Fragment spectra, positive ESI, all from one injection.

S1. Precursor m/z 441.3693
strong (>30%): 405.3506 [C30H45+] 181.1216 [C11H17O2+] 175.1479 [C13H19+] 163.1487 [C12H19+] 149.1334 [C11H17+] 145.1002 137.1321 [C10H17+] 123.1160 [C9H15+] 121.1016 109.1010 [C8H13+] 95.0859 [C7H11+] 81.0686
medium (5-30%): 185.1307 69.0592
What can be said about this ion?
Ion formula C30H49O2+; adduct and structure open. Likely class: Prenol lipids. (p = 0.96). It comes off at 13.9 min.

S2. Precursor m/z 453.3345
strong (>30%): 453.3350 [C30H45O3+ (precursor)] 435.3272 [C30H43O2+] 203.1408 197.1305 189.1289 175.1080 157.1011 [C12H13+] 149.1328 [C11H17+] 133.1012 [C10H13+] 111.0794 95.0851 [C7H11+] 93.0699 [C7H9+] 69.0708 [C5H9+] 67.0539 [C5H7+]
What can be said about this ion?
Ion formula C30H45O3+; adduct and structure open. (p = 0.99). It comes off at 14.0 min.
Possible structures for C30H46O4 [M+H-H2O]+ (probability): enoxolone, CC1(C(=O)O)CCC2(C)CCC3(C)C(=CC(=O)C4C5(C)CCC(O)C(C)(C)C5CCC43C)C2C1: 24%; not listed: 76%

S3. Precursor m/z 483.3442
strong (>30%): 235.1682 233.1545 [C15H21O2+] 189.1638 [C14H21+] 187.1475 [C14H19+] 147.1161 [C11H15+] 121.1003 109.0999 89.0588
medium (5-30%): 231.1743 [C16H23O+] 229.1590 [C16H21O+] 198.1807 134.1044 119.0835 69.0688
What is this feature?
Ion formula C31H47O4+; adduct and structure open. (p = 0.99). It comes off at 14.0 min.

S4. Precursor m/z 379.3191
strong (>30%): 133.1007 [C10H13+] 121.1011 109.1008 [C8H13+] 107.0852 [C8H11+] 97.1008 [C7H13+] 95.0866 [C7H11+] 83.0860 [C6H11+] 81.0707 [C6H9+] 79.0555 69.0703 [C5H9+]
medium (5-30%): 137.1320 [C10H17+] 93.0702 [C7H9+] 57.0703 [C4H9+] 55.0540 [C4H7+]
Annotation?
Ion formula C24H43O3+; adduct and structure open. (p = 0.98). It comes off at 14.2 min.

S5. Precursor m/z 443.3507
strong (>30%): 219.1378 [C14H19O2+] 201.1281 [C14H17O+] 109.1014 [C8H13+] 81.0703 [C6H9+]
medium (5-30%): 407.3353 217.1207 173.1310 127.0404 111.1176 [C8H15+] 105.0700 [C8H9+] 95.0509 83.0852 [C6H11+] 69.0691 [C5H9+] 58.0653
Which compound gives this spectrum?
Ion formula C29H47O3+; adduct and structure open. (p = 0.98). It comes off at 14.4 min.
Possible structures for C29H46O3 [M+H]+ (probability): 4beta-methylzymosterol-4alpha-carboxylate, CC(C)=CCCC(C)C1CCC2C3=C(CCC21C)C1(C)CCC(O)C(C)(C(=O)O)C1CC3: 20%; not listed: 80%

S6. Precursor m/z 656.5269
strong (>30%): 133.0858 89.0595
medium (5-30%): 177.1102 164.0801 121.1004 97.1002 85.1005 [C6H13+] 83.0851 [C6H11+] 73.0649 [C4H9O+] 71.0849 [C5H11+] 57.0703 [C4H9+] 45.0332 [C2H5O+]
weak (<5%): 127.1468 117.0902 [C6H13O2+]
Identity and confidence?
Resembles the [M+NH4]+ spectrum of Polidocanol (CCCCCCCCCCCCOCCOCCOCCOCCOCCOCCOCCOCCOCCO, m/z 600.4681); the precursor differs by +C4H8. Ion C34H74NO10+, neutral C34H70O10. Probably C4H8 more (longer chain); the site is not known. Treat the relationship as a lead only. It comes off at 14.6 min.

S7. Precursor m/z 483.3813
strong (>30%): 483.3842 [C32H51O3+ (precursor)] 233.1556 221.0866 215.1406 159.1164 [C12H15+] 149.1320 [C11H17+] 147.1142 135.1150 123.1170 [C9H15+] 121.0988 109.1019 [C8H13+] 97.1014 [C7H13+] 69.0696 [C5H9+] 55.0534 [C4H7+]
Identity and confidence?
Ion formula C32H51O3+; adduct and structure open. (p = 0.98). It comes off at 14.6 min.

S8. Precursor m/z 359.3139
strong (>30%): 71.0862 [C5H11+] 57.0706 [C4H9+]
medium (5-30%): 95.0861 [C7H11+] 85.1014 [C6H13+] 81.0699 [C6H9+] 75.0436 [C3H7O2+] 69.0697 [C5H9+]
weak (<5%): 113.0940 109.1005 [C8H13+] 85.0659
Annotation?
C21H42O4, [M+H]+: MG 18:0 or an isomer (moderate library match). The spectrum gives chain length, not branching or attachment site. It comes off at 14.7 min.

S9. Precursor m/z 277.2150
strong (>30%): 107.0840 93.0691 [C7H9+] 91.0530 81.0693 [C6H9+] 69.0693 [C5H9+] 55.0536 [C4H7+]
medium (5-30%): 123.0794 121.1004 119.0828 109.1012 [C8H13+] 95.0858 [C7H11+] 85.0640 [C5H9O+] 79.0523 69.0323
Identity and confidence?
Ion formula C18H29O2+; adduct and structure open. (p = 1.00). It comes off at 14.7 min.

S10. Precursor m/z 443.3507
strong (>30%): 179.1419 177.1622 105.0697 [C8H9+] 95.0855 [C7H11+] 57.0696 [C4H9+]
medium (5-30%): 168.1472 161.1329 [C12H17+] 147.1161 [C11H15+] 133.0926 113.0975 99.0442 [C5H7O2+] 71.0848 [C5H11+] 67.0541 [C5H7+] 55.0532
Annotation?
Ion formula C29H47O3+; adduct and structure open. (p = 0.95). It comes off at 14.8 min.
Possible structures for C29H46O3 [M+H]+ (probability): Nandrolone undecanoate, CCCCCCCCCCC(=O)OC1CCC2C3CCC4=CC(=O)CCC4C3CCC12C: 37%; CC(=O)OC1CCC2(C)C(CC=C3C4CCC(C(C)CCCC(C)C)C4(C)CC4OC342)C1: 3%; not listed: 60%

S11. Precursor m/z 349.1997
strong (>30%): 177.0914 [C11H13O2+] 151.0767 135.0797 [C9H11O+] 125.0587 123.0803 [C8H11O+] 121.1002 121.0655 [C8H9O+] 119.0857 [C9H11+] 93.0695 [C7H9+] 91.0549 [C7H7+] 83.0129 [C4H3O2+]
medium (5-30%): 159.1162 [C12H15+] 133.1001 105.0706 [C8H9+]
Which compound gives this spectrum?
C20H29O5+; most likely C20H28O5 as [M+H]+. No structure assigned. (p = 0.92). It comes off at 15.0 min.

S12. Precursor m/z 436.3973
strong (>30%): 89.0605 57.0703 [C4H9+] 45.0338 [C2H5O+]
medium (5-30%): 197.0795 151.0977 135.1147 133.0855 123.1179 [C9H15+] 114.0621 113.0575 97.1005 [C7H13+] 95.0845 73.0657 [C4H9O+] 59.0482
Best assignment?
C24H54NO5+; most likely C24H50O5 as [M+NH4]+. No structure assigned. (p = 0.91). It comes off at 15.0 min.
Possible structures for C24H50O5 [M+NH4]+ (probability): 2-[2-[2-(2-hexadecoxyethoxy)ethoxy]ethoxy]ethanol, CCCCCCCCCCCCCCCCOCCOCCOCCOCCO: 50%; not listed: 50%

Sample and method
Organism: Sandwithia guyanensis
MS platform: 6520 Quadrupole Time-of-Flight LC/MS
Preparation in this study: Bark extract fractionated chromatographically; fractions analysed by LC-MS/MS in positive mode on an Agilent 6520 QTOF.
Run details: material: bark; fraction: F5
Project: Sandwithia guyanensis extract and fractions
